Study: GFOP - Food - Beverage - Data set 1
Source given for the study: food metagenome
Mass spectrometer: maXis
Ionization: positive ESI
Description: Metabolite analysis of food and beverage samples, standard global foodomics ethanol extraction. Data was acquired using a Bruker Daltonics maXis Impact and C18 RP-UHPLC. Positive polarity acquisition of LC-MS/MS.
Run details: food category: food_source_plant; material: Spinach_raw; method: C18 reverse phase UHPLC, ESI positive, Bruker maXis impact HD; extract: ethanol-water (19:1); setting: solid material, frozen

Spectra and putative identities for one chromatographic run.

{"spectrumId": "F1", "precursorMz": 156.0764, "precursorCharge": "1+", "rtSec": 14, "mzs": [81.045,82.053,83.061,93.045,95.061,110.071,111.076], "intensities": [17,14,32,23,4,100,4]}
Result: histidine, C6H9N3O2, [M+H]+, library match (level 2). SMILES NC(Cc1cnc[nH]1)C(=O)O. (Carboxylic acids and derivatives)

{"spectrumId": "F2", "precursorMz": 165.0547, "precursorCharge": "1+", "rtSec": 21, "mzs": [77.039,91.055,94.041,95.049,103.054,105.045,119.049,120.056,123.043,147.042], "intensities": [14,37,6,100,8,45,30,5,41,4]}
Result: Fragments: 123.043 C7H7O2+, 95.049 C6H7O+, 91.055 C7H7+. The ion is C9H9O3+. (p = 1.00)

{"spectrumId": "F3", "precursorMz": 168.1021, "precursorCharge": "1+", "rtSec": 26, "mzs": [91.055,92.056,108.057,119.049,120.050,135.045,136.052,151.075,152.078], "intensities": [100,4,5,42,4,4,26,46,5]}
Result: The precursor loses H3N (ammonia) to 151.075. Marker ions: 91.055 benzyl/tropylium. [M+H]+ of 3-methoxytyramine (C9H13NO2); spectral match. COc1cc(CCN)ccc1O. Class: Phenols.

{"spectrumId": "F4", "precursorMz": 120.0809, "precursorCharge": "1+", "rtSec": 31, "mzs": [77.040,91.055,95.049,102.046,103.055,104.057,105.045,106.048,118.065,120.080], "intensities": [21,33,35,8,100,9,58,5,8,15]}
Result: Assigned ions: 103.055 C8H7+, 91.055 C7H7+. The ion is C8H10N+. (p = 1.00)

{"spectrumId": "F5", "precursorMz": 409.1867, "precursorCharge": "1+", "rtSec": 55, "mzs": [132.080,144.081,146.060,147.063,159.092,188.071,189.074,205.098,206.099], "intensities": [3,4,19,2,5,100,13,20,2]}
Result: Assigned ions: 205.098 C11H13N2O2+, 188.071 C11H10NO2+. The ion is C22H25N4O4+. Class: Indoles and derivatives. (p = 0.99).
Possible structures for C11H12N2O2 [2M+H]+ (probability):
Tryptophan, NC(Cc1c[nH]c2ccccc12)C(=O)O 30%
not listed 70%

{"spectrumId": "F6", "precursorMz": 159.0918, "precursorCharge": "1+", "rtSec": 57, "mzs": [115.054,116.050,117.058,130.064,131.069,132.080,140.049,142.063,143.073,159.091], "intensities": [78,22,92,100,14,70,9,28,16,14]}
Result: Peaks explained: 132.080 C9H10N+, 130.064 C9H8N+, 116.050 C8H6N+, 115.054 C9H7+. C10H11N2+; most likely C10H10N2 as [M+H]+. No structure assigned. Class: Indoles and derivatives. (p = 0.94).
Possible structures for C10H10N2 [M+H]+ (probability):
1,2,3,4-tetrahydropyrrolo[2,3-b]indole, c1ccc2c3c([nH]c2c1)NCC3 39%
3-(aziridin-2-yl)-1H-indole, c1ccc2c(C3CN3)c[nH]c2c1 10%
2-(1H-indol-3-yl)ethanimine, N=CCc1c[nH]c2ccccc12 6%
not listed 45%

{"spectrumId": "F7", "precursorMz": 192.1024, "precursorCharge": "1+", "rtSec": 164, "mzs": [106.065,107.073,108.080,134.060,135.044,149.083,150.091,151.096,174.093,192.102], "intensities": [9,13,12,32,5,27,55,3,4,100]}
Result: Peaks explained: 150.091 C9H12NO+, 135.044 C8H7O2+, 134.060 C8H8NO+, 108.080 C7H10N+, 106.065 C7H8N+. The ion is C11H14NO2+. Class: Pyridines and derivatives. (p = 1.00)

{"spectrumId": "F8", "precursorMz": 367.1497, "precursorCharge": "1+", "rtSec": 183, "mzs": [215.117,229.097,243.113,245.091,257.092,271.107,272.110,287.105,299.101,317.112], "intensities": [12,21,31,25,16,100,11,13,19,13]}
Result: Assigned ions: 271.107 C15H15N2O3+, 257.092 C14H13N2O3+, 243.113 C14H15N2O2+, 229.097 C13H13N2O2+. C17H23N2O7+; most likely C17H22N2O7 as [M+H]+. No structure assigned. (p = 0.95)

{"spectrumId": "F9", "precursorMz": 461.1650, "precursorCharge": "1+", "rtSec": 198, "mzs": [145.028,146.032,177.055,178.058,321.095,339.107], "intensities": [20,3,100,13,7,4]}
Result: Main product ions: 339.107 C16H19O8+, 177.055 C10H9O3+, 145.028 C9H5O2+. C20H29O12+; most likely C20H28O12 as [M+H]+. No structure assigned. (p = 0.99).
Possible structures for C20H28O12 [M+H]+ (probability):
COc1cc(C=CC(=O)OCC2OC(OCC(O)C(O)CO)C(O)C(O)C2O)ccc1O (in silico) 23%
not listed 77%

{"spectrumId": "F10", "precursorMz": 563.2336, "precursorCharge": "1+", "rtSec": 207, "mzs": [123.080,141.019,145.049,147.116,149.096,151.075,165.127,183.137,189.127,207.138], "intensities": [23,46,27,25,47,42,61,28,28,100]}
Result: Fragment formulas: 207.138 C13H19O2+, 183.137 C11H19O2+, 165.127 C11H17O+, 151.075 C9H11O2+, 149.096 C10H13O+, 141.019 C6H5O4+. The ion is C25H39O14+. (p = 0.99)

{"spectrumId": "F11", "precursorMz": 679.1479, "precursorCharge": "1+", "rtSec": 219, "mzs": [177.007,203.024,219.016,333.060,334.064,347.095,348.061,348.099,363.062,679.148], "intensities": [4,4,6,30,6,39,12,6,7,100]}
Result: Assigned ions: 347.095 C12H20NaO10+, 333.060 C16H13O8+. C28H32NaO18+; most likely C28H32O18 as [M+Na]+. No structure assigned. Class: Flavonoids. (p = 0.93)

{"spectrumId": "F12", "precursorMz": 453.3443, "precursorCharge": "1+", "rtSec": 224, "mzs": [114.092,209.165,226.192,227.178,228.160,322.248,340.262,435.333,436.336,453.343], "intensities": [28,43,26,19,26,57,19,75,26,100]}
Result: Main product ions: 435.333 C24H43N4O3+, 322.248 C18H32N3O2+. The ion is C24H45N4O4+. (p = 0.98)

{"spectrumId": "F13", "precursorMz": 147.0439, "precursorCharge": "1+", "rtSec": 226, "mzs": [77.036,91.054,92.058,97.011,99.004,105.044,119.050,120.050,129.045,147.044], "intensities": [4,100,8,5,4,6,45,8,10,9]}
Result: Fragment formulas: 119.050 C8H7O+, 91.054 C7H7+. The ion is C9H7O2+. (p = 1.00)

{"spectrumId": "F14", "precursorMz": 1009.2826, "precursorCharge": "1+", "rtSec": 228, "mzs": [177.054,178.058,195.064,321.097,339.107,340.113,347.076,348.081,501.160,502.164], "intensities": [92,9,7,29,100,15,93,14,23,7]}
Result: Assigned ions: 347.076 C17H15O8+, 339.107 C16H19O8+, 321.097 C16H17O7+, 177.054 C10H9O3+. The ion is C45H53O26+. Class: Flavonoids. (p = 0.99)

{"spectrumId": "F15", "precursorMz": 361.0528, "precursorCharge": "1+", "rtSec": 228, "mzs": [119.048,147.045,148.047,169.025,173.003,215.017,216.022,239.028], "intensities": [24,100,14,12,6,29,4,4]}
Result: Assigned ions: 169.025 C9H6NaO2+, 147.045 C9H7O2+. C15H14NaO9+; most likely C15H14O9 as [M+Na]+. No structure assigned. (p = 1.00).
Possible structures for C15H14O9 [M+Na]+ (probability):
2-O-acetyl-trans-coutaric acid, CC(=O)OC(C(=O)O)C(OC(=O)C=Cc1ccc(O)cc1)C(=O)O 10%
O=C(O)CC(C(=O)O)C(OC(=O)C=Cc1ccc(O)cc1)C(=O)O 7%
O=C(O)CC(CC(=O)O)(OC(=O)C=Cc1ccc(O)cc1)C(=O)O (in silico) 4%
not listed 79%

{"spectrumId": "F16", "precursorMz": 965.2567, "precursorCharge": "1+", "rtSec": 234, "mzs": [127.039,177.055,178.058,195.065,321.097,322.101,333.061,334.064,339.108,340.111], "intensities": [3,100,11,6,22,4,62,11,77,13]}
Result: Fragments: 339.108 C16H19O8+, 177.055 C10H9O3+. The ion is C43H49O25+. Class: Flavonoids. (p = 0.98)

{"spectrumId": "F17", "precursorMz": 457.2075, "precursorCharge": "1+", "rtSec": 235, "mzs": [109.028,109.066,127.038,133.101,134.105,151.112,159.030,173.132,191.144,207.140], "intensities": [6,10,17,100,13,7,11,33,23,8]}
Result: The ion is C22H33O10+. (p = 0.97)

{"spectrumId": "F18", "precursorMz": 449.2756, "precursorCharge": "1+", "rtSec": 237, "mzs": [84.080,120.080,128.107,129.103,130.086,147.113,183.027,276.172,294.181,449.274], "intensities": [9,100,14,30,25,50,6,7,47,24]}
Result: C23H37N4O5+; most likely C23H36N4O5 as [M+H]+. No structure assigned. Class: Polypeptides. (p = 0.99).
Possible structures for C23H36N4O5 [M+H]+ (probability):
CCC(C)C(NC(C)=O)C(=O)NC(Cc1ccccc1)C(=O)NC(CCCCN)C(=O)O (in silico) 12%
CC(=O)NC(CC(C)C)C(=O)NC(Cc1ccccc1)C(=O)NC(CCCCN)C(=O)O (in silico) 8%
not listed 80%

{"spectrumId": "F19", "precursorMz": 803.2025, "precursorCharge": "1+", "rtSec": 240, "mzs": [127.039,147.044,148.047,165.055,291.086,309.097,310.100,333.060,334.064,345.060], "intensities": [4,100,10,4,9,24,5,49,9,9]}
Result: Fragments: 333.060 C16H13O8+, 309.097 C15H17O7+, 147.044 C9H7O2+. The ion is C37H39O20+. Class: Flavonoids. (p = 0.99)

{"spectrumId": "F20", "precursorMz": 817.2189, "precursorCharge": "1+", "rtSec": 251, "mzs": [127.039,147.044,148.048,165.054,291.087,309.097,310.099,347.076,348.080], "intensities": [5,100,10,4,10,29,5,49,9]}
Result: Fragments: 347.076 C17H15O8+, 309.097 C15H17O7+, 147.044 C9H7O2+. The ion is C38H41O20+. Class: Flavonoids. (p = 0.99)

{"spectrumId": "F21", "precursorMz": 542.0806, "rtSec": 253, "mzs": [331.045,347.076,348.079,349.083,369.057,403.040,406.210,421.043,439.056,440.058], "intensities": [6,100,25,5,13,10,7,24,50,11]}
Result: Unassigned.

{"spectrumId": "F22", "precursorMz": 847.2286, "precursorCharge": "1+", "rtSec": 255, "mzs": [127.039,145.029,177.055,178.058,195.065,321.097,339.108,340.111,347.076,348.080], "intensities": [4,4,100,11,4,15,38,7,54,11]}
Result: Fragments: 347.076 C17H15O8+, 177.055 C10H9O3+. The ion is C39H43O21+. Class: Flavonoids. (p = 0.99)

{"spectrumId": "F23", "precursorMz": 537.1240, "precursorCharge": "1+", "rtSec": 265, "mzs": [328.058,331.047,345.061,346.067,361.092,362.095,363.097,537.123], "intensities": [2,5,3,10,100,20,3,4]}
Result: C24H25O14+; most likely C24H24O14 as [M+H]+. No structure assigned. Class: Flavonoids. (p = 0.98)

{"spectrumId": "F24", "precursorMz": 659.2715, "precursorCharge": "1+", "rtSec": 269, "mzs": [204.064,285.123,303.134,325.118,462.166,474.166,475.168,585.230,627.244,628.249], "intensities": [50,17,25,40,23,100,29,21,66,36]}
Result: Peaks explained: 627.244 C34H35N4O8+, 474.166 C26H24N3O6+, 325.118 C18H17N2O4+, 303.134 C16H19N2O4+. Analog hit: Ep-PxB-6 | C=CC1=C(C)C(=Cc2[nH]c(C3c4[nH]c(Cc5[nH]c(C=O)c(C)c5CCO)c(C)c4C(=O)C3C(=O)OC)c(CCC(=O)O)c2C)NC1=O | [M+H]+ | delta +15.9949 | +O. 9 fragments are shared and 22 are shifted. That gives C35H38N4O9 ([M+H]+). Treat the relationship as a lead only.

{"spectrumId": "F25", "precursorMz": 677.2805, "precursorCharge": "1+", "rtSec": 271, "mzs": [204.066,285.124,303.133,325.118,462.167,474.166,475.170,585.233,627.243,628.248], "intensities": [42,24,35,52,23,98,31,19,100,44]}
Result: Fragment formulas: 627.243 C34H35N4O8+, 474.166 C26H24N3O6+. C35H41N4O10+; most likely C35H40N4O10 as [M+H]+. No structure assigned. Class: Tetrapyrroles and derivatives. (p = 0.99).
Possible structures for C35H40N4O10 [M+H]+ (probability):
Ep-PxB-3, COC(=O)C1C(=O)c2c([nH]c(Cc3[nH]c(C=O)c(C)c3CCO)c2C)C1c1[nH]c(C=C2NC(=O)C(C(O)CO)=C2C)c(C)c1CCC(=O)O (in silico) 11%
not listed 89%

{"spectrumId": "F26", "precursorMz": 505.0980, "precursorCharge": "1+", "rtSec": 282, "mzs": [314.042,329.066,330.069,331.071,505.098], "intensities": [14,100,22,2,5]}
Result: C23H21O13+; most likely C23H20O13 as [M+H]+. No structure assigned. (p = 1.00)

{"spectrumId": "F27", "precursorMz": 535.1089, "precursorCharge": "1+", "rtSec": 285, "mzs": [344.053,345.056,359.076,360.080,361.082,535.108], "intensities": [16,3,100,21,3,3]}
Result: C24H23O14+; most likely C24H22O14 as [M+H]+. No structure assigned. Class: Flavonoids. (p = 0.99).
Possible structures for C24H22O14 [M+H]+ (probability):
COc1cc(-c2oc3cc4c(c(O)c3c(=O)c2OC)OCO4)ccc1OC1OC(C(=O)O)C(O)C(O)C1O 13%
not listed 87%

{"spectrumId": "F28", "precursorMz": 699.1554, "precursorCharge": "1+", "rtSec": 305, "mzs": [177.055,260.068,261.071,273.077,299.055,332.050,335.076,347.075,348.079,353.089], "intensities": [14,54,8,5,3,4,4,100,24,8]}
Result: Fragment formulas: 347.075 C17H15O8+, 273.077 C15H13O5+, 177.055 C10H9O3+. The ion is C33H31O17+. Class: Flavonoids. (p = 0.94)

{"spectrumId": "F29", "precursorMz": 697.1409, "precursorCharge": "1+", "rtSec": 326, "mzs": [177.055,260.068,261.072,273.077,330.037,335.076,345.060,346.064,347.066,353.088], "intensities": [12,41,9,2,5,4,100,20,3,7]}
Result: Peaks explained: 353.088 C16H17O9+, 345.060 C17H13O8+, 177.055 C10H9O3+. The ion is C33H29O17+. (p = 0.94)

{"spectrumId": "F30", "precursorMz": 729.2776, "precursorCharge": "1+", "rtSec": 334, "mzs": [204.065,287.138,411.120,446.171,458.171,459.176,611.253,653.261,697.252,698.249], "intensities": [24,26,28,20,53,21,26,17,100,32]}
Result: Fragment formulas: 697.252 C37H37N4O10+, 458.171 C26H24N3O5+, 411.120 C21H19N2O7+, 287.138 C16H19N2O3+. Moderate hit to Sao-PxB, [nH]1c(C=C2NC(=O)C(C=C)=C2C)c(C)c(CCC(=O)O)c1C1c2[nH]c(Cc3[nH]c(C=O)c(C)c3CCOC(=O)CC(=O)O)c(C)c2C(=O)C1C(=O)OC; C38H40N4O11 as [M+H]+. The formula is firmer than the structure.

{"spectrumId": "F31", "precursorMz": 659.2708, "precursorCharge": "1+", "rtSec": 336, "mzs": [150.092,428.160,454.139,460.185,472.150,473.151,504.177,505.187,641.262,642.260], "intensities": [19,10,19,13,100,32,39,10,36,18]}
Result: Assigned ions: 504.177 C27H26N3O7+, 472.150 C26H22N3O6+. C35H39N4O9+; most likely C35H38N4O9 as [M+H]+. No structure assigned. Class: Tetrapyrroles and derivatives. (p = 0.95)

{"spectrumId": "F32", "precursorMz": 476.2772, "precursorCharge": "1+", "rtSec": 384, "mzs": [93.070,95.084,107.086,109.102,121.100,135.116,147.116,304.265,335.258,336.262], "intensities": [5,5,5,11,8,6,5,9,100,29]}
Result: Fragments: 335.258 C21H35O3+, 304.265 C20H34NO+, 147.116 C11H15+, 135.116 C10H15+, 109.102 C8H13+, 93.070 C7H9+. Fragments are those of a lysophosphatidylethanolamine. Mass fits LPE 18:3, C23H42NO7P, as [M+H]+.

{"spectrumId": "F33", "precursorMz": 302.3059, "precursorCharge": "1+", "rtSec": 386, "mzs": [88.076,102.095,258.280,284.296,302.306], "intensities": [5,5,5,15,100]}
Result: Main product ions: 284.296 C18H38NO+, 88.076 C4H10NO+. The ion is C18H40NO2+. (p = 1.00)

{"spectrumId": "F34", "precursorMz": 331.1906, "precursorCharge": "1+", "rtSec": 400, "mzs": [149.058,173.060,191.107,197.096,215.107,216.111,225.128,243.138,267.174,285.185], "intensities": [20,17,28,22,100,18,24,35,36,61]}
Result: Losses: CH2O2 (formic acid (or H2O + CO)) to 285.185. Formula C20H26O4, ion [M+H]+. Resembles carnosol (CC(C)c1cc2c(c(O)c1O)C13CCCC(C)(C)C1CC2OC3=O) but not peak for peak; possibly an isomer. (Lipids and lipid-like molecules > Prenol lipids)

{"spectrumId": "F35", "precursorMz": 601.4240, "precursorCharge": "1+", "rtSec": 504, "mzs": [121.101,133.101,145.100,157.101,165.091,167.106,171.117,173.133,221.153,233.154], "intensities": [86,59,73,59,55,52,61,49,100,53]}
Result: Assigned ions: 221.153 C14H21O2+, 121.101 C9H13+. The ion is C40H57O4+. Class: Prenol lipids. (p = 1.00)

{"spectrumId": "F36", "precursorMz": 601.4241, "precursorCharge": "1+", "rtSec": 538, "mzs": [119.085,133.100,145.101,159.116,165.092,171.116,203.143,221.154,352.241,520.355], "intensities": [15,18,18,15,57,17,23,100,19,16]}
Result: Fragments: 221.154 C14H21O2+, 203.143 C14H19O+, 165.092 C10H13O2+, 133.100 C10H13+. The ion is C40H57O4+. Class: Prenol lipids. (p = 1.00)

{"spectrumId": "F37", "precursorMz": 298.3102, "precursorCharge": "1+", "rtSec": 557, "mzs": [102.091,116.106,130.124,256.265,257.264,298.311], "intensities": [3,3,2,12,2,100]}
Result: Peaks explained: 256.265 C16H34NO+, 102.091 C5H12NO+. C19H40NO+; most likely C19H39NO as [M+H]+. No structure assigned. Class: Fatty Acyls. (p = 0.99)

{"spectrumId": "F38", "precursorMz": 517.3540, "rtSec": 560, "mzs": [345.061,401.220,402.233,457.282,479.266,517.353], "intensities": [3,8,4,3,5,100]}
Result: No confident match or formula.
